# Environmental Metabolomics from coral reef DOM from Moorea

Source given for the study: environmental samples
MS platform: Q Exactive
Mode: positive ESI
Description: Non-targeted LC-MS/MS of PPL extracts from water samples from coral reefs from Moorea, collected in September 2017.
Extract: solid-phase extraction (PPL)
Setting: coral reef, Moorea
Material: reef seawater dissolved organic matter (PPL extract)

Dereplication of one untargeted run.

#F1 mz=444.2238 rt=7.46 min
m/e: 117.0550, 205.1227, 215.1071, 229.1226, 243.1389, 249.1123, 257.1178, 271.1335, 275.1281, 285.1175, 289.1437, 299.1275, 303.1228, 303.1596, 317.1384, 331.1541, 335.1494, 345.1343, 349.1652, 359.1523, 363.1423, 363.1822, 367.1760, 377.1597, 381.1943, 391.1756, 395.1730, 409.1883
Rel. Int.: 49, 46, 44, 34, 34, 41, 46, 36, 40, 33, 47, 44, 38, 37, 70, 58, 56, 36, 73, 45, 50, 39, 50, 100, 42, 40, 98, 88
Likely formula C21H30O9 ([M+NH4]+, ion C21H34NO9+).
Peaks: 409.1883 = C21H29O8+ loss of H2O + NH3 | 391.1756 = C21H27O7+ loss of 2 H2O + NH3 | 377.1597 = C20H25O7+ loss of CH9NO2 | 367.1760 = C19H27O7+ loss of C2H7NO2 | 363.1822 = C20H27O6+ loss of CH7NO3 | 349.1652 = C19H25O6+ loss of C2H9NO3 | 345.1343 = C19H21O6+ loss of C2H13NO3 | 335.1494 = C18H23O6+ | 331.1541 = C19H23O5+ | 317.1384 = C18H21O5+ | 303.1596 = C18H23O4+ | 299.1275 = C18H19O4+ | 285.1175 = C10H21O9+ | 249.1123 = C14H17O4+ | 243.1389 = C16H19O2+ | 229.1226 = C15H17O2+ | 215.1071 = C14H15O2+ | 205.1227 = C13H17O2+ | 117.0550 = C5H9O3+

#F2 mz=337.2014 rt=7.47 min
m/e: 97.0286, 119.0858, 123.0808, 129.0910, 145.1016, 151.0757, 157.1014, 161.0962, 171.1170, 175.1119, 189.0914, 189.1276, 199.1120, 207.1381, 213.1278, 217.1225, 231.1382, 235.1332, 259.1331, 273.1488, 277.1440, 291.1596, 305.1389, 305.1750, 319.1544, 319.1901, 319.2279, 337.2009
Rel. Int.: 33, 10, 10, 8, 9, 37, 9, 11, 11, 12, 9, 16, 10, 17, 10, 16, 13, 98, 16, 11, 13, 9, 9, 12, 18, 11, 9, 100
Ion formula C19H29O5+; adduct and structure open.
Peaks: 337.2009 = precursor | 319.1901 = C19H27O4+ loss of H2O | 305.1750 = C18H25O4+ loss of CH4O | 291.1596 = C17H23O4+ loss of C2H6O | 277.1440 = C16H21O4+ loss of C3H8O | 273.1488 = C17H21O3+ loss of C2H8O2 | 259.1331 = C16H19O3+ loss of C3H10O2 | 235.1332 = C14H19O3+ | 231.1382 = C15H19O2+ | 217.1225 = C14H17O2+ | 207.1381 = C13H19O2+ | 189.1276 = C13H17O+ | 189.0914 = C12H13O2+ | 175.1119 = C12H15O+ | 171.1170 = C13H15+ | 161.0962 = C11H13O+ | 157.1014 = C12H13+ | 151.0757 = C9H11O2+ | 145.1016 = C11H13+ | 129.0910 = C7H13O2+ | 123.0808 = C8H11O+ | 119.0858 = C9H11+ | 97.0286 = C5H5O2+

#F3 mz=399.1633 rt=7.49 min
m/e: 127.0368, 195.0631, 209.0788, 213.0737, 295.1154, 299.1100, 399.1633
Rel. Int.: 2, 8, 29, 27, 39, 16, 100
Likely formula C17H28O9 ([M+Na]+, ion C17H28NaO9+).
Structure candidates for C17H28O9 [M+Na]+, most likely first: COC(=O)CC(C)OC(=O)CC(C)OC(=O)CC(C)OC(=O)CC(C)O (in silico) 0.20 | not listed 0.80
Peaks: 399.1633 = precursor | 299.1100 = C12H20NaO7+ | 295.1154 = C13H20NaO6+ | 213.0737 = C8H14NaO5+ | 209.0788 = C9H14NaO4+ | 195.0631 = C8H12NaO4+ | 127.0368 = C4H8NaO3+

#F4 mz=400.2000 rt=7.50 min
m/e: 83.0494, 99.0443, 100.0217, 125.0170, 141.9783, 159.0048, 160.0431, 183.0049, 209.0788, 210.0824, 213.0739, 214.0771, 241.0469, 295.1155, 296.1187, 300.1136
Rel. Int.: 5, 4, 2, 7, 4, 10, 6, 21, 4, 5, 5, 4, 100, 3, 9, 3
Unknown.

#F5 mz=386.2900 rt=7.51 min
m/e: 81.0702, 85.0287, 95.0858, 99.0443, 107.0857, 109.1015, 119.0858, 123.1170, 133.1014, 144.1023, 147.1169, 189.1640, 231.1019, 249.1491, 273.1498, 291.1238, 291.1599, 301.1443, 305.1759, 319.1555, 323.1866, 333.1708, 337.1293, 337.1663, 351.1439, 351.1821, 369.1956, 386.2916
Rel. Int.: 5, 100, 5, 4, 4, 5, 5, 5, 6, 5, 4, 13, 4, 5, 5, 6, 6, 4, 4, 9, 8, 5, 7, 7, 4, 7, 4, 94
Lipid: CAR 14:1;O (C21H39NO5, [M+H]+).
Peaks: 386.2916 = precursor | 189.1640 = C14H21+ | 144.1023 = C7H14NO2+ | 133.1014 = C10H13+ | 123.1170 = C9H15+ | 119.0858 = C9H11+ | 109.1015 = C8H13+ | 107.0857 = C8H11+ | 99.0443 = C5H7O2+ | 95.0858 = C7H11+ | 85.0287 = C4H5O2+ | 81.0702 = C6H9+

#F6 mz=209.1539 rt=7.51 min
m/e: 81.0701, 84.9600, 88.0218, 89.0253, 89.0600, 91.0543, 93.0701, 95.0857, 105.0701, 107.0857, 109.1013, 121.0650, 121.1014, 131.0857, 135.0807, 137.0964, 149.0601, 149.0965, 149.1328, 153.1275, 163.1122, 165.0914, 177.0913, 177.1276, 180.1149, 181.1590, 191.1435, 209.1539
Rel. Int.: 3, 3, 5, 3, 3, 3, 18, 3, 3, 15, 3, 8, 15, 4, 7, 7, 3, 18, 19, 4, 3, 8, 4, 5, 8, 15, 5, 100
Ion formula C13H21O2+; adduct and structure open.
Peaks: 209.1539 = precursor | 191.1435 = C13H19O+ loss of H2O | 181.1590 = C12H21O+ loss of CO | 180.1149 = C11H16O2+• | 177.1276 = C12H17O+ loss of CH4O | 165.0914 = C10H13O2+ loss of C3H8 | 163.1122 = C11H15O+ loss of C2H6O | 153.1275 = C10H17O+ loss of C3H4O | 149.1328 = C11H17+ loss of C2H4O2 | 149.0965 = C10H13O+ loss of C3H8O | 137.0964 = C9H13O+ loss of C4H8O | 135.0807 = C9H11O+ loss of C4H10O | 131.0857 = C10H11+ loss of C3H10O2 | 121.1014 = C9H13+ loss of C4H8O2 | 121.0650 = C8H9O+ loss of C5H12O | 109.1013 = C8H13+ | 107.0857 = C8H11+ | 105.0701 = C8H9+ | 95.0857 = C7H11+ | 93.0701 = C7H9+ | 91.0543 = C7H7+ | 81.0701 = C6H9+

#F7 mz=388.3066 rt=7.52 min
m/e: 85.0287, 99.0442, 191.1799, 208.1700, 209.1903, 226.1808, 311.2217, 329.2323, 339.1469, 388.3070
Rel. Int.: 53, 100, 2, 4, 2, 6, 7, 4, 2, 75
Lipid: CAR 14:0;O (C21H41NO5, [M+H]+).
Peaks: 388.3070 = precursor | 311.2217 = C18H31O4+ loss of C3H11NO | 226.1808 = C13H24NO2+ | 99.0442 = C5H7O2+ | 85.0287 = C4H5O2+

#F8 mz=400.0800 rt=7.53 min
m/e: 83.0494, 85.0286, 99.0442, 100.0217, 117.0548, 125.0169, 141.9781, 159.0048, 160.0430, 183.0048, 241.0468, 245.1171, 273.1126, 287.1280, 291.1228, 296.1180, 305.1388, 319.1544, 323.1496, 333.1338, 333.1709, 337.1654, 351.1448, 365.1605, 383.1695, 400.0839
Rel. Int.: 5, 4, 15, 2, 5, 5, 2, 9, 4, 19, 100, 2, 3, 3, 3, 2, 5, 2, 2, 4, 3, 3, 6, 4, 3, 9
Formula only (level 4): C16H18FN3O4S2, [M+H]+.
Peaks: 400.0839 = precursor | 241.0468 = C10H13N2OS2+ | 183.0048 = C7H7N2S2+ | 160.0430 = C6H10NO2S+ | 159.0048 = C5H7N2S2+ | 125.0169 = C5H5N2S+ | 117.0548 = C5H9O3+ | 99.0442 = C5H7O2+ | 85.0286 = C4H5O2+ | 83.0494 = C5H7O+

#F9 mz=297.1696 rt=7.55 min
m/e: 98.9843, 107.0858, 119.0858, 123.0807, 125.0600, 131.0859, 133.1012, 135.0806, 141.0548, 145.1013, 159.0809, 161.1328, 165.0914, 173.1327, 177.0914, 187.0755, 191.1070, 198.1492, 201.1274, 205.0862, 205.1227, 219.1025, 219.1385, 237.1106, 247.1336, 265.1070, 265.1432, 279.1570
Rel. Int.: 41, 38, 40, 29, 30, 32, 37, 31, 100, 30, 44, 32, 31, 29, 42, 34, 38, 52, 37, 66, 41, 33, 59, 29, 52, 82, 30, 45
Ion formula C16H25O5+; adduct and structure open.
Peaks: 265.1432 = C15H21O4+ loss of CH4O | 247.1336 = C15H19O3+ loss of CH6O2 | 219.1385 = C14H19O2+ loss of C2H6O3 | 219.1025 = C13H15O3+ loss of C3H10O2 | 205.1227 = C13H17O2+ loss of C3H8O3 | 201.1274 = C14H17O+ loss of C2H8O4 | 191.1070 = C12H15O2+ | 177.0914 = C11H13O2+ | 173.1327 = C13H17+ | 165.0914 = C10H13O2+ | 161.1328 = C12H17+ | 159.0809 = C11H11O+ | 145.1013 = C11H13+ | 141.0548 = C7H9O3+ | 135.0806 = C9H11O+ | 133.1012 = C10H13+ | 131.0859 = C10H11+ | 125.0600 = C7H9O2+ | 123.0807 = C8H11O+ | 119.0858 = C9H11+ | 107.0858 = C8H11+

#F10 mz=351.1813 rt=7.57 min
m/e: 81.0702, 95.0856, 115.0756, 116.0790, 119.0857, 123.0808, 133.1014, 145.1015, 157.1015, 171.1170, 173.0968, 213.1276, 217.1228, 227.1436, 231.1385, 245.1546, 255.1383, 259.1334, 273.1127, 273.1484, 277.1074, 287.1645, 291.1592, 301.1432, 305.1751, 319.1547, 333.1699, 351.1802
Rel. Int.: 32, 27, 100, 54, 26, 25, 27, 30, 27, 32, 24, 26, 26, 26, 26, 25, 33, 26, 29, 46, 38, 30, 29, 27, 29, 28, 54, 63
Ion formula C19H27O6+; adduct and structure open.
Peaks: 351.1802 = precursor | 333.1699 = C19H25O5+ loss of H2O | 319.1547 = C18H23O5+ loss of CH4O | 305.1751 = C18H25O4+ loss of CH2O2 | 301.1432 = C18H21O4+ loss of CH6O2 | 291.1592 = C17H23O4+ loss of C2H4O2 | 287.1645 = C18H23O3+ loss of CH2O2 + H2O | 277.1074 = C15H17O5+ loss of C4H10O | 273.1484 = C17H21O3+ loss of C2H6O3 | 273.1127 = C16H17O4+ loss of C3H10O2 | 259.1334 = C16H19O3+ loss of C3H8O3 | 255.1383 = C17H19O2+ loss of C2H8O4 | 245.1546 = C16H21O2+ | 231.1385 = C15H19O2+ | 227.1436 = C16H19O+ | 217.1228 = C14H17O2+ | 213.1276 = C15H17O+ | 173.0968 = C12H13O+ | 171.1170 = C13H15+ | 157.1015 = C12H13+ | 145.1015 = C11H13+ | 133.1014 = C10H13+ | 123.0808 = C8H11O+ | 119.0857 = C9H11+ | 115.0756 = C6H11O2+ | 95.0856 = C7H11+ | 81.0702 = C6H9+

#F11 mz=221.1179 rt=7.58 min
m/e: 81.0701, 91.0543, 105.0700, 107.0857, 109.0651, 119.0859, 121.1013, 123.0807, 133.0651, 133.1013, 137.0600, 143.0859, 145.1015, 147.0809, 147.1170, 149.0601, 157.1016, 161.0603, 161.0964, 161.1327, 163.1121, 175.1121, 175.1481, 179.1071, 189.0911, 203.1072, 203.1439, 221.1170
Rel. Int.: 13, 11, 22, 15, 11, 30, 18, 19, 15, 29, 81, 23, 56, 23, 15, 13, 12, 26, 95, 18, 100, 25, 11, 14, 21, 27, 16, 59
Ion formula C13H17O3+; adduct and structure open.
Peaks: 221.1170 = precursor | 203.1072 = C13H15O2+ loss of H2O | 189.0911 = C12H13O2+ loss of CH4O | 179.1071 = C11H15O2+ loss of C2H2O | 175.1121 = C12H15O+ loss of CH2O2 | 163.1121 = C11H15O+ loss of C2H2O2 | 161.0964 = C11H13O+ loss of C2H4O2 | 161.0603 = C10H9O2+ loss of C3H8O | 157.1016 = C12H13+ loss of CH2O2 + H2O | 149.0601 = C9H9O2+ loss of C4H8O | 147.1170 = C11H15+ loss of C2H2O3 | 147.0809 = C10H11O+ loss of C3H6O2 | 145.1015 = C11H13+ loss of C2H4O3 | 143.0859 = C11H11+ loss of C2H6O3 | 137.0600 = C8H9O2+ loss of C5H8O | 133.1013 = C10H13+ loss of C3H4O3 | 133.0651 = C9H9O+ loss of C4H8O2 | 123.0807 = C8H11O+ loss of C5H6O2 | 121.1013 = C9H13+ | 119.0859 = C9H11+ | 109.0651 = C7H9O+ | 107.0857 = C8H11+ | 105.0700 = C8H9+ | 91.0543 = C7H7+ | 81.0701 = C6H9+

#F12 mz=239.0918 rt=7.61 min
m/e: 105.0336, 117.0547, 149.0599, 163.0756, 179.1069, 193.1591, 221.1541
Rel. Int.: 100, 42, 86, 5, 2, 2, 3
Likely formula C12H14O5 ([M+H]+, ion C12H15O5+).
Peaks: 163.0756 = C10H11O2+ loss of C2H4O3 | 149.0599 = C9H9O2+ loss of C3H6O3 | 117.0547 = C5H9O3+ | 105.0336 = C7H5O+

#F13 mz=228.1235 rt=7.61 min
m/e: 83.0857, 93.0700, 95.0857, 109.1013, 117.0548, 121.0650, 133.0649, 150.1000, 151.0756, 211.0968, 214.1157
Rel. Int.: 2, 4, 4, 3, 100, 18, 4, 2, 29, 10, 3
Ion formula C11H18NO4+; adduct and structure open. Likely class: Phenol ethers.
Peaks: 211.0968 = C11H15O4+ loss of NH3 | 151.0756 = C9H11O2+ loss of C2H7NO2 | 133.0649 = C9H9O+ loss of C2H9NO3 | 121.0650 = C8H9O+ | 117.0548 = C5H9O3+ | 95.0857 = C7H11+ | 93.0700 = C7H9+

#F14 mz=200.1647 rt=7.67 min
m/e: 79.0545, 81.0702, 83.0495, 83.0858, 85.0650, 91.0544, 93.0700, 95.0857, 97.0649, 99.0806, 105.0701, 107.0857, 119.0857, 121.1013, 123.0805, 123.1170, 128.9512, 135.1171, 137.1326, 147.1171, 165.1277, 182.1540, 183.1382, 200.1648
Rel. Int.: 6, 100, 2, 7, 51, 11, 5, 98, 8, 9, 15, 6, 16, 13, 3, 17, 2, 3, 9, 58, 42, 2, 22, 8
Ion formula C11H22NO2+; adduct and structure open.
Peaks: 200.1648 = precursor | 183.1382 = C11H19O2+ loss of NH3 | 165.1277 = C11H17O+ loss of H2O + NH3 | 147.1171 = C11H15+ loss of 2 H2O + NH3 | 137.1326 = C10H17+ loss of CH5NO2 | 123.1170 = C9H15+ loss of C2H7NO2 | 121.1013 = C9H13+ loss of C2H9NO2 | 119.0857 = C9H11+ loss of C2H11NO2 | 107.0857 = C8H11+ loss of C3H11NO2 | 105.0701 = C8H9+ loss of C3H13NO2 | 99.0806 = C6H11O+ | 97.0649 = C6H9O+ | 95.0857 = C7H11+ | 93.0700 = C7H9+ | 91.0544 = C7H7+ | 85.0650 = C5H9O+ | 83.0858 = C6H11+ | 81.0702 = C6H9+ | 79.0545 = C6H7+

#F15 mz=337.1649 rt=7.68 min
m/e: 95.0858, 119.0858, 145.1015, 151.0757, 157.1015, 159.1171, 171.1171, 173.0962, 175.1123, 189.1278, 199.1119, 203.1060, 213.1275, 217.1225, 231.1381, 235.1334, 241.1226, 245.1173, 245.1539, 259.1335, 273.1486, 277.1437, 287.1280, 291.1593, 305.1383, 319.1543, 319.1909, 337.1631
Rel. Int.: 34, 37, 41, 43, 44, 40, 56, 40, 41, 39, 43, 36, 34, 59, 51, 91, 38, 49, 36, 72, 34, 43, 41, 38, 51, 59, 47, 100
Unassigned.

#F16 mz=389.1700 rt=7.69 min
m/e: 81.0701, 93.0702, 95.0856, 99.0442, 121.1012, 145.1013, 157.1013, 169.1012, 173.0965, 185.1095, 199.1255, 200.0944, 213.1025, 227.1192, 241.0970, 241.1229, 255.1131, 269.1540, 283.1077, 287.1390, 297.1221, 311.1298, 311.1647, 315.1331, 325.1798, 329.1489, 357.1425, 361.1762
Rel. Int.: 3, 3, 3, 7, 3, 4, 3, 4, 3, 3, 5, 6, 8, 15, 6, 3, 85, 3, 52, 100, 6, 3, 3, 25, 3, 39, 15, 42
Likely formula C20H24N2O6 ([M+H]+, ion C20H25N2O6+).
Peaks: 361.1762 = C19H25N2O5+ loss of CO | 329.1489 = C18H21N2O4+ loss of C2H4O2 | 315.1331 = C17H19N2O4+ loss of C3H6O2 | 287.1390 = C16H19N2O3+ | 283.1077 = C16H15N2O3+ | 255.1131 = C15H15N2O2+ | 241.0970 = C14H13N2O2+ | 227.1192 = C14H15N2O+ | 213.1025 = C13H13N2O+ | 145.1013 = C11H13+ | 99.0442 = C5H7O2+

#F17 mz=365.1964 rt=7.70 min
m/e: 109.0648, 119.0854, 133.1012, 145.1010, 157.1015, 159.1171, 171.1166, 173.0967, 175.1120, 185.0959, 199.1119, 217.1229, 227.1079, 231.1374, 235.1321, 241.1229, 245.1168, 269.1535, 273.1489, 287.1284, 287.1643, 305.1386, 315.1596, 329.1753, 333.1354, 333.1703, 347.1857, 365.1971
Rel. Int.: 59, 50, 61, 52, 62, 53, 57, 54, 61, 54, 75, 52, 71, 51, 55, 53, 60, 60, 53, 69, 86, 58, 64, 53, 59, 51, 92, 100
Ion formula C20H29O6+; adduct and structure open.
Peaks: 365.1971 = precursor | 347.1857 = C20H27O5+ loss of H2O | 333.1703 = C19H25O5+ loss of CH4O | 329.1753 = C20H25O4+ loss of 2 H2O | 315.1596 = C19H23O4+ loss of CH6O2 | 305.1386 = C17H21O5+ loss of C3H8O | 287.1643 = C18H23O3+ loss of C2H6O3 | 287.1284 = C17H19O4+ loss of C3H10O2 | 273.1489 = C17H21O3+ loss of C3H8O3 | 269.1535 = C18H21O2+ loss of C2H8O4 | 245.1168 = C15H17O3+ | 231.1374 = C15H19O2+ | 217.1229 = C14H17O2+ | 199.1119 = C14H15O+ | 185.0959 = C13H13O+ | 175.1120 = C12H15O+ | 173.0967 = C12H13O+ | 171.1166 = C13H15+ | 159.1171 = C12H15+ | 157.1015 = C12H13+ | 145.1010 = C11H13+ | 133.1012 = C10H13+ | 119.0854 = C9H11+ | 109.0648 = C7H9O+

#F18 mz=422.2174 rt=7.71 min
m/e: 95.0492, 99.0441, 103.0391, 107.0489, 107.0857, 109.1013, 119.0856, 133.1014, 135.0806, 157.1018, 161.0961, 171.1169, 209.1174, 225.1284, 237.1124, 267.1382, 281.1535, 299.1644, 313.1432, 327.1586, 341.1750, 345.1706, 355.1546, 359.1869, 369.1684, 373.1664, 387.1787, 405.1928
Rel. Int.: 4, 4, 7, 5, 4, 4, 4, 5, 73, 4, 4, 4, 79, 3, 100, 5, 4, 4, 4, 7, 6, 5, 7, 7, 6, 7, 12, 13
Likely formula C22H28O7 ([M+NH4]+, ion C22H32NO7+).
Peaks: 405.1928 = C22H29O7+ loss of NH3 | 373.1664 = C21H25O6+ loss of CH7NO | 359.1869 = C21H27O5+ loss of CH5NO2 | 355.1546 = C21H23O5+ loss of CH9NO2 | 345.1706 = C20H25O5+ loss of C2H7NO2 | 341.1750 = C21H25O4+ loss of CH7NO3 | 327.1586 = C20H23O4+ loss of C2H9NO3 | 313.1432 = C19H21O4+ | 299.1644 = C19H23O3+ | 237.1124 = C13H17O4+ | 209.1174 = C12H17O3+ | 171.1169 = C13H15+ | 161.0961 = C11H13O+ | 135.0806 = C9H11O+ | 133.1014 = C10H13+ | 107.0857 = C8H11+ | 107.0489 = C7H7O+ | 103.0391 = C4H7O3+ | 99.0441 = C5H7O2+

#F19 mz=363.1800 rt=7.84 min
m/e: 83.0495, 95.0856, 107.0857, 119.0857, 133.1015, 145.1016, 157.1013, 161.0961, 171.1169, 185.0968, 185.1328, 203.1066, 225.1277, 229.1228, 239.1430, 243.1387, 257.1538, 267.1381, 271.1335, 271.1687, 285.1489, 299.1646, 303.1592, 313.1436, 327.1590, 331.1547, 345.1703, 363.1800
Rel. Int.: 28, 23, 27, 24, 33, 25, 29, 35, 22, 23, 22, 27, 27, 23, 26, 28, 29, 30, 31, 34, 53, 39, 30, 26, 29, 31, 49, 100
Ion formula C20H27O6+; adduct and structure open.
Peaks: 363.1800 = precursor | 345.1703 = C20H25O5+ loss of H2O | 331.1547 = C19H23O5+ loss of CH4O | 327.1590 = C20H23O4+ loss of 2 H2O | 313.1436 = C19H21O4+ loss of CH6O2 | 303.1592 = C18H23O4+ loss of C2H4O2 | 299.1646 = C19H23O3+ loss of CH2O2 + H2O | 285.1489 = C18H21O3+ loss of C2H6O3 | 271.1687 = C18H23O2+ loss of C2H4O4 | 271.1335 = C17H19O3+ loss of C3H8O3 | 267.1381 = C18H19O2+ loss of C2H8O4 | 257.1538 = C17H21O2+ | 243.1387 = C16H19O2+ | 239.1430 = C17H19O+ | 229.1228 = C15H17O2+ | 225.1277 = C16H17O+ | 203.1066 = C13H15O2+ | 185.1328 = C14H17+ | 185.0968 = C13H13O+ | 171.1169 = C13H15+ | 161.0961 = C11H13O+ | 157.1013 = C12H13+ | 145.1016 = C11H13+ | 133.1015 = C10H13+ | 119.0857 = C9H11+ | 107.0857 = C8H11+ | 95.0856 = C7H11+ | 83.0495 = C5H7O+

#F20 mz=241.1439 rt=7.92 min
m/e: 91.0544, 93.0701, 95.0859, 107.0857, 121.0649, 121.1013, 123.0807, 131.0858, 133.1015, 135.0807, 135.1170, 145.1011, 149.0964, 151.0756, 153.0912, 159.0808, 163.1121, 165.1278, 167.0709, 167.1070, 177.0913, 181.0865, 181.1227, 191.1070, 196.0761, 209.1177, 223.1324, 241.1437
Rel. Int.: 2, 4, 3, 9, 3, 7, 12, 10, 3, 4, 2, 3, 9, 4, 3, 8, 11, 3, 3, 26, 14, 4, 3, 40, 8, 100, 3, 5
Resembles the [M+H]+ spectrum of Methyl jasmonate (CCC=CCC1C(=O)CCC1CC(=O)OC, m/z 225.1485); the precursor differs by +O. Likely C13H20O4, observed as [M+H]+. The scaffold is a hypothesis.
Peaks: 241.1437 = precursor | 223.1324 = C13H19O3+ loss of H2O | 209.1177 = C12H17O3+ loss of CH4O | 191.1070 = C12H15O2+ loss of CH6O2 | 181.1227 = C11H17O2+ loss of C2H4O2 | 181.0865 = C10H13O3+ loss of C3H8O | 167.1070 = C10H15O2+ loss of C3H6O2 | 167.0709 = C9H11O3+ loss of C4H10O | 165.1278 = C11H17O+ loss of C2H4O3 | 163.1121 = C11H15O+ loss of C2H6O3 | 151.0756 = C9H11O2+ loss of C4H10O2 | 149.0964 = C10H13O+ loss of C3H8O3 | 135.0807 = C9H11O+ | 133.1015 = C10H13+ | 131.0858 = C10H11+ | 123.0807 = C8H11O+ | 121.1013 = C9H13+ | 121.0649 = C8H9O+ | 107.0857 = C8H11+ | 95.0859 = C7H11+ | 93.0701 = C7H9+ | 91.0544 = C7H7+
